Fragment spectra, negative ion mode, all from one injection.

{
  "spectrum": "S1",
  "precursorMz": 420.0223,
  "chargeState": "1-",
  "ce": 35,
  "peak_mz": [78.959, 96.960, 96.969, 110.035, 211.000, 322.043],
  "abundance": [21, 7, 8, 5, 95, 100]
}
Ion C9H16N3O12P2-; neutral C9H17N3O12P2, RDBE 4; structure open. tR 70 s.
Annotated peaks: 78.959: O3P-; 96.969: H2O4P-; 110.035: C4H4N3O-; 211.000: C5H8O7P-; 322.043: C9H13N3O8P- (H3PO4 lost)

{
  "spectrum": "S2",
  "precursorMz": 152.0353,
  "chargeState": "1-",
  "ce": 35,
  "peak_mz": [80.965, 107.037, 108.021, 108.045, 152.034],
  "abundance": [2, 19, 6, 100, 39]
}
C7H6NO3-; most likely C7H7NO3 as [M-H]-. No structure assigned. Estimated probability 0.99. tR 70 s.
Structure candidates for C7H7NO3 [M-H]-, most likely first: 0.23 5-Aminosalicylic acid, Nc1ccc(O)c(C(=O)O)c1; 0.14 2-Amino-5-hydroxybenzoic acid, Nc1ccc(O)cc1C(=O)O; 0.63 not listed
Annotated peaks: 107.037: C6H5NO-•; 108.045: C6H6NO- (CO2 lost); 152.034: C7H6NO3- (precursor)

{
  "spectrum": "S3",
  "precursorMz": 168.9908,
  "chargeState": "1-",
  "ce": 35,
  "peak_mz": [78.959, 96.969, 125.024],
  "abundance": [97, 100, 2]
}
C3H6O6P-; most likely C3H7O6P as [M-H]-. No structure assigned. Estimated probability 0.96. tR 71 s.
Structure candidates for C3H7O6P [M-H]-, most likely first: 0.21 Glyceraldehyde 3-phosphate, O=CC(O)COP(=O)(O)O; 0.04 2-phosphonooxypropanoic acid, CC(OP(=O)(O)O)C(=O)O; 0.75 not listed
Annotated peaks: 78.959: O3P- (C3H6O3 lost); 96.969: H2O4P- (C3H4O2 lost)

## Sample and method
Organism or sample type: Homo sapiens
Instrument: Thermo Fusion Tribrid Orbitrap
Run details: material: colon biopsy; clinical group: ulcerative colitis; treatment: after FMT-AID; factor: Post-FMT; sample source: Biopsy
Data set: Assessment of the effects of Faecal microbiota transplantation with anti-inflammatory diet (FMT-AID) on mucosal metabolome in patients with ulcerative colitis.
